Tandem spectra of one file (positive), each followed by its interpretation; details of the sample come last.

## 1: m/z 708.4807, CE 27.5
60.082 : 0.08 = C3H10N+ | 86.097 : 0.42 = C5H12N+ | 125.000 : 0.24 = C2H6O4P+ | 184.073 : 1.00 = C5H15NO4P+ | 708.477 : 0.05 = C36H71NO10P+ precursor
Assignment: Ion formula C36H71NO10P+; adduct and structure open. Class: Glycerophospholipids. Confidence 0.97.

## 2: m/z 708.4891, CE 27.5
57.071 : 0.96 = C4H9+ | 87.045 : 0.36 = C4H7O2+ | 89.060 : 1.00 = C4H9O2+ | 91.055 : 0.12 = C7H7+ | 121.065 : 0.25 = C8H9O+ | 130.086 : 0.29 | 131.070 : 0.16 = C6H11O3+ | 133.086 : 0.79 = C6H13O3+ | 147.080 : 0.16 = C10H11O+ | 165.091 : 0.12 = C10H13O2+ | 177.112 : 0.24 = C8H17O4+ | 233.190 : 0.16 = C16H25O+ | 277.216 : 0.25 = C18H29O2+ | 708.484 : 0.12 = C36H70NO12+ precursor
Assignment: Ion formula C36H70NO12+; adduct and structure open. Class: Benzene and substituted derivatives. Confidence 0.99.

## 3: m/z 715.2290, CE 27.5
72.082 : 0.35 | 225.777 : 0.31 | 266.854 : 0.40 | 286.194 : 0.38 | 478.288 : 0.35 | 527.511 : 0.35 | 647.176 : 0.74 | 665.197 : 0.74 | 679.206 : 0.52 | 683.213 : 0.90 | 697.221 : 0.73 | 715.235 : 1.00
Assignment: No confident match or formula.

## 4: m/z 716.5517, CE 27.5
57.071 : 0.28 = C4H9+ | 71.086 : 0.38 = C5H11+ | 83.086 : 0.12 = C6H11+ | 85.102 : 0.21 = C6H13+ | 87.045 : 0.24 = C4H7O2+ | 89.060 : 1.00 = C4H9O2+ | 130.086 : 0.33 | 133.086 : 0.56 = C6H13O3+ | 150.005 : 0.13 = C3H4NO6+ | 177.112 : 0.21 = C8H17O4+ | 289.144 : 0.15 = C17H21O4+ | 298.040 : 0.14
Assignment: Ion formula C36H78NO12+; adduct and structure open. Class: Organooxygen compounds. Confidence 0.99.

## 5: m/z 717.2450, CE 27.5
86.097 : 0.14 = C5H12N+ | 139.039 : 0.12 | 151.846 : 0.12 | 197.869 : 0.14 | 400.769 : 0.14 | 477.122 : 0.16 | 510.139 : 0.20 | 542.160 : 0.19 = C29H27F3NO4S+ | 607.182 : 0.34 = C33H32FO8S+ | 639.210 : 0.59 | 674.385 : 0.13 | 685.221 : 0.26 = C35H36F3N2O7S+ (loss of CH4O) | 699.236 : 0.76 = C36H38F3N2O7S+ (loss of H2O) | 717.250 : 1.00 = C36H40F3N2O8S+ precursor
Assignment: Formula only (level 4): C36H39F3N2O8S, [M+H]+.

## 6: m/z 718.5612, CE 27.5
58.066 : 0.61 = C3H8N+ | 59.074 : 0.14 | 60.081 : 0.18 | 67.055 : 0.07 = C5H7+ | 79.055 : 0.06 = C6H7+ | 144.102 : 0.24 = C7H14NO2+ | 234.102 : 0.06 | 236.149 : 1.00 = C10H22NO5+ | 283.952 : 0.06 | 460.360 : 0.10 | 515.567 : 0.06 | 531.230 : 0.06 | 637.854 : 0.07 | 718.570 : 0.73 = C43H76NO7+ precursor
Assignment: Lipid: DGTS 33:4 (C43H75NO7, [M+H]+).

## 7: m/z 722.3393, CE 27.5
119.061 : 0.07 = C7H7N2+ | 134.084 : 0.13 | 164.071 : 0.08 = C9H10NO2+ | 177.102 : 0.19 | 178.110 : 0.24 | 191.118 : 1.00 | 263.118 : 0.10 | 309.122 : 0.16 | 339.132 : 0.07 | 369.144 : 0.36 | 672.307 : 0.13 | 690.313 : 0.14 = C35H39F3N9O3+ (loss of CH4O) | 704.328 : 0.19 = C36H41F3N9O3+ (loss of H2O) | 722.336 : 0.09 = C36H43F3N9O4+ precursor
Assignment: Best formula C36H42F3N9O4 as [M+H]+; not identified further.

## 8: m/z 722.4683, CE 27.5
57.071 : 0.56 = C4H9+ | 59.050 : 0.11 = C3H7O+ | 87.045 : 0.41 = C4H7O2+ | 89.060 : 0.15 = C4H9O2+ | 91.055 : 0.10 = C7H7+ | 93.070 : 0.09 = C7H9+ | 103.039 : 1.00 = C4H7O3+ | 121.065 : 0.10 = C8H9O+ | 131.070 : 0.09 = C6H11O3+ | 133.087 : 0.12 = C6H13O3+ | 147.081 : 0.15 = C10H11O+ | 191.090 : 0.09 | 233.190 : 0.09 = C16H25O+ | 277.216 : 0.18 = C18H29O2+
Assignment: Ion C36H68NO13+, likely [M+NH4]+ of C36H64O13; structure open. Confidence 0.94.
Ranked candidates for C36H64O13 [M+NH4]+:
  CC(C)(C)CC(C)(C)c1ccc(OCCOCCOCCOCCOCCOCCOCCOCCOCCOCCOCC(=O)O)cc1, p=49%
  CCCCCCCCc1ccc(OCCOCCOCCOCCOCCOCCOCCOCCOCCOCCOCC(=O)O)cc1, p=27%
  something else, p=24%

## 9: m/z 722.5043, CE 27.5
57.071 : 0.30 = C4H9+ | 71.086 : 0.41 = C5H11+ | 85.102 : 0.25 = C6H13+ | 87.045 : 0.31 = C4H7O2+ | 89.060 : 1.00 = C4H9O2+ | 91.055 : 0.11 = C7H7+ | 121.065 : 0.22 = C8H9O+ | 123.044 : 0.11 = C7H7O2+ | 130.087 : 0.23 | 133.086 : 0.73 = C6H13O3+ | 177.112 : 0.26 = C8H17O4+ | 291.231 : 0.27 | 400.392 : 0.12 | 409.911 : 0.11
Assignment: Ion formula C37H72NO12+; adduct and structure open. Confidence 0.98.

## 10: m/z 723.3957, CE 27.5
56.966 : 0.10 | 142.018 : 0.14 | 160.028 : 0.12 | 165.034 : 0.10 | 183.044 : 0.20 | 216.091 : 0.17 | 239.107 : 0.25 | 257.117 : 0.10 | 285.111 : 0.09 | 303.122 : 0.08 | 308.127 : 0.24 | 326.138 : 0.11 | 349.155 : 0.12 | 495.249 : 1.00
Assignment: No annotation.

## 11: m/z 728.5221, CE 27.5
60.082 : 0.08 = C3H10N+ | 71.074 : 0.05 | 86.097 : 0.45 = C5H12N+ | 125.000 : 0.24 = C2H6O4P+ | 184.073 : 1.00 = C5H15NO4P+
Assignment: phosphatidylcholine; PC 32:3; C40H74NO8P; [M+H]+. Sum composition; the individual chains are not resolved.

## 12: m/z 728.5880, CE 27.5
55.055 : 0.09 = C4H7+ | 57.071 : 0.55 = C4H9+ | 69.071 : 0.09 = C5H9+ | 71.086 : 0.47 = C5H11+ | 73.066 : 0.10 = C4H9O+ | 83.086 : 0.06 = C6H11+ | 85.102 : 0.26 = C6H13+ | 87.045 : 0.06 = C4H7O2+ | 89.060 : 1.00 | 97.102 : 0.08 = C7H13+ | 117.091 : 0.11 = C6H13O2+ | 130.087 : 0.35 | 133.086 : 0.55 | 177.112 : 0.24
Assignment: Ion formula C38H82NO11+; adduct and structure open. Confidence 0.94.

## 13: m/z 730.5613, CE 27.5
58.066 : 0.50 = C3H8N+ | 59.074 : 0.18 | 60.081 : 0.24 | 66.092 : 0.11 | 67.055 : 0.11 = C5H7+ | 81.071 : 0.11 = C6H9+ | 86.864 : 0.11 | 113.128 : 0.14 | 144.102 : 0.19 = C7H14NO2+ | 236.149 : 1.00 = C10H22NO5+ | 268.942 : 0.15 | 456.907 : 0.14 | 470.346 : 0.28 | 730.559 : 0.92 = C44H76NO7+ precursor
Assignment: Fragments are those of a DGTS or DGTA betaine lipid. Mass fits DGTS 34:5, C44H75NO7, as [M+H]+.

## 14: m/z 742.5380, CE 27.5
60.082 : 0.10 = C3H10N+ | 71.074 : 0.04 | 86.097 : 0.41 = C5H12N+ | 125.000 : 0.21 = C2H6O4P+ | 184.073 : 1.00 = C5H15NO4P+
Assignment: Ion formula C41H77NO8P+; adduct and structure open. Class: Glycerophospholipids. Confidence 1.00.

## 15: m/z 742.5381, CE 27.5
60.082 : 0.09 = C3H10N+ | 86.097 : 0.41 = C5H12N+ | 125.000 : 0.20 = C2H6O4P+ | 184.073 : 1.00 = C5H15NO4P+
Assignment: Ion formula C41H77NO8P+; adduct and structure open. Class: Glycerophospholipids. Confidence 1.00.

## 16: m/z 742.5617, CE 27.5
58.066 : 0.49 = C3H8N+ | 59.074 : 0.10 | 59.898 : 0.07 | 60.081 : 0.14 | 67.055 : 0.13 = C5H7+ | 144.102 : 0.12 = C7H14NO2+ | 162.112 : 0.07 | 236.149 : 1.00 = C10H22NO5+ | 304.119 : 0.07 = C16H18NO5+ | 411.278 : 0.09 | 742.556 : 0.54 = C45H76NO7+ precursor
Assignment: DGTS 35:6, C45H75NO7, [M+H]+; DGTS or DGTA betaine lipid by its class-specific fragments.

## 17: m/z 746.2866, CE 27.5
69.034 : 0.18 = C4H5O+ | 81.034 : 0.19 = C5H5O+ | 85.029 : 0.79 = C4H5O2+ | 97.029 : 0.40 = C5H5O2+ | 99.044 : 0.49 = C5H7O2+ | 103.039 : 0.83 = C4H7O3+ | 109.029 : 0.22 = C6H5O2+ | 127.039 : 1.00 = C6H7O3+ | 137.060 : 0.13 = C8H9O2+ | 145.049 : 0.52 = C6H9O4+ | 151.075 : 0.10 = C9H11O2+ | 163.060 : 0.43 = C6H11O5+ | 271.081 : 0.12 | 307.102 : 0.13 = C12H19O9+
Assignment: Ion C33H48NO18+, likely [M+NH4]+ of C33H44O18; structure open. Confidence 0.95.

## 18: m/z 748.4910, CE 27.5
60.081 : 0.08 = C3H10N+ | 71.074 : 0.07 | 86.097 : 0.39 = C5H12N+ | 125.000 : 0.25 = C2H6O4P+ | 184.073 : 1.00 = C5H15NO4P+ | 236.149 : 0.05 = C10H22NO5+
Assignment: Level 3: PC 34:7 | C42H70NO8P | [M+H]+. Sum composition; the individual chains are not resolved.

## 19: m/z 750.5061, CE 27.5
60.082 : 0.11 = C3H10N+ | 71.074 : 0.05 | 86.097 : 0.43 = C5H12N+ | 125.000 : 0.23 = C2H6O4P+ | 184.073 : 1.00 = C5H15NO4P+
Assignment: PC 34:6, C42H72NO8P, [M+H]+; phosphatidylcholine by its class-specific fragments.

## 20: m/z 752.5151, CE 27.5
57.071 : 0.98 = C4H9+ | 87.045 : 0.38 = C4H7O2+ | 89.060 : 1.00 = C4H9O2+ | 95.050 : 0.09 = C6H7O+ | 121.065 : 0.35 = C8H9O+ | 130.086 : 0.31 | 131.071 : 0.17 = C6H11O3+ | 133.086 : 0.71 = C6H13O3+ | 147.080 : 0.11 = C10H11O+ | 165.091 : 0.16 = C10H13O2+ | 177.112 : 0.29 = C8H17O4+ | 233.189 : 0.21 | 277.216 : 0.28 | 752.514 : 0.12 = C38H74NO13+ precursor
Assignment: Ion formula C38H74NO13+; adduct and structure open. Class: Benzene and substituted derivatives. Confidence 0.99.

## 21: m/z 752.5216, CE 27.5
58.066 : 0.10 = C3H8N+ | 60.082 : 0.09 = C3H10N+ | 71.074 : 0.06 | 74.097 : 0.05 = C4H12N+ | 86.097 : 0.47 = C5H12N+ | 125.000 : 0.21 = C2H6O4P+ | 144.102 : 0.04 = C7H14NO2+ | 184.073 : 1.00 = C5H15NO4P+ | 236.149 : 0.22 = C10H22NO5+ | 734.591 : 0.09
Assignment: Level 3: PC 34:5 | C42H74NO8P | [M+H]+. Sum composition; the individual chains are not resolved.

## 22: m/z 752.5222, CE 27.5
58.066 : 0.05 = C3H8N+ | 60.082 : 0.11 = C3H10N+ | 71.074 : 0.05 | 86.097 : 0.46 = C5H12N+ | 125.000 : 0.22 = C2H6O4P+ | 184.073 : 1.00 = C5H15NO4P+ | 236.150 : 0.05 = C10H22NO5+
Assignment: phosphatidylcholine; PC 34:5; C42H74NO8P; [M+H]+. Only the total of carbons and double bonds is known.

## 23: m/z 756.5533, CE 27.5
60.082 : 0.10 = C3H10N+ | 71.074 : 0.05 | 86.097 : 0.44 = C5H12N+ | 125.000 : 0.25 = C2H6O4P+ | 184.073 : 1.00 = C5H15NO4P+
Assignment: Lipid: PC 34:3 (C42H78NO8P, [M+H]+). Sum composition; the individual chains are not resolved.

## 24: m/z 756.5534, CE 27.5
60.082 : 0.10 = C3H10N+ | 71.074 : 0.04 | 86.097 : 0.41 = C5H12N+ | 125.000 : 0.24 = C2H6O4P+ | 184.073 : 1.00 = C5H15NO4P+
Assignment: [M+H]+ of PC 34:3, C42H78NO8P (rule-based lipid annotation). Only the total of carbons and double bonds is known.

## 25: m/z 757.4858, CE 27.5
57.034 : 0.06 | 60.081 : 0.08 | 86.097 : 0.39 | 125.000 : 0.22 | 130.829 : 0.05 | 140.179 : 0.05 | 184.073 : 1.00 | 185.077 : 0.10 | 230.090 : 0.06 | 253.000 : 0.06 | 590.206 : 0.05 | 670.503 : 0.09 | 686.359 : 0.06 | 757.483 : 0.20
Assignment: No annotation.

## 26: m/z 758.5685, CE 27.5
60.082 : 0.09 = C3H10N+ | 86.097 : 0.43 = C5H12N+ | 125.000 : 0.21 = C2H6O4P+ | 184.073 : 1.00 = C5H15NO4P+
Assignment: Fragments are those of a phosphatidylcholine. Mass fits PC 34:2, C42H80NO8P, as [M+H]+. Sum composition; the individual chains are not resolved.

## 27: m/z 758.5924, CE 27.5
57.034 : 0.10 = C3H5O+ | 57.071 : 0.07 = C4H9+ | 58.066 : 0.62 = C3H8N+ | 59.074 : 0.19 | 60.082 : 0.26 | 86.097 : 0.17 | 91.055 : 0.08 = C7H7+ | 125.000 : 0.09 | 144.102 : 0.19 = C7H14NO2+ | 184.073 : 0.34 | 236.149 : 1.00 = C10H22NO5+ | 456.366 : 0.06 | 474.378 : 0.18 | 758.590 : 0.66 = C46H80NO7+ precursor
Assignment: DGTS or DGTA betaine lipid; DGTS 36:5; C46H79NO7; [M+H]+. Sum composition; the individual chains are not resolved.

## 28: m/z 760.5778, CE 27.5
57.071 : 0.46 = C4H9+ | 69.071 : 0.06 = C5H9+ | 71.086 : 0.43 = C5H11+ | 73.065 : 0.12 = C4H9O+ | 85.102 : 0.23 = C6H13+ | 87.045 : 0.15 = C4H7O2+ | 89.060 : 1.00 = C4H9O2+ | 97.102 : 0.07 = C7H13+ | 117.092 : 0.11 = C6H13O2+ | 130.086 : 0.29 | 133.086 : 0.60 = C6H13O3+ | 177.112 : 0.23 = C8H17O4+ | 221.140 : 0.05 = C10H21O5+ | 285.279 : 0.07 = C18H37O2+
Assignment: Ion formula C38H82NO13+; adduct and structure open. Confidence 0.99.

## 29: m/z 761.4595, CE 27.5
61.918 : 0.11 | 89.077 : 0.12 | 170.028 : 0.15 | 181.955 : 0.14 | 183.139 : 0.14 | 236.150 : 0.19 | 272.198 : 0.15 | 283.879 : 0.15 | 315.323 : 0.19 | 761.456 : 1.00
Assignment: Unknown.

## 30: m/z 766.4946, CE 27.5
57.071 : 0.57 = C4H9+ | 87.045 : 0.46 = C4H7O2+ | 89.060 : 0.19 = C4H9O2+ | 103.039 : 1.00 = C4H7O3+ | 121.065 : 0.16 = C8H9O+ | 131.071 : 0.09 = C6H11O3+ | 147.065 : 0.19 = C6H11O4+ | 150.069 : 0.09 | 184.073 : 0.11 = C9H12O4+• | 233.191 : 0.18 = C16H25O+ | 277.214 : 0.14 | 355.964 : 0.09 | 567.542 : 0.10 | 695.698 : 0.12
Assignment: Ion C38H72NO14+, likely [M+NH4]+ of C38H68O14; structure open. Class: Benzene and substituted derivatives. Confidence 0.95.
Ranked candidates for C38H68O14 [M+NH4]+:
  CCCCCCCCc1ccc(OCCOCCOCCOCCOCCOCCOCCOCCOCCOCCOCCOCC(=O)O)cc1, p=16%
  CC(C)(C)CC(C)(C)c1ccc(OCCOCCOCCOCCOCCOCCOCCOCCOCCOCCOCCOCC(=O)O)cc1 (in silico), p=16%
  something else, p=68%

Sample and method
Species named by the depositors: Marchantia polymorpha
Instrument: Q Exactive
Study: Reference metabolome of Marchantia polymorpha, several tissues, redundant spectra removed
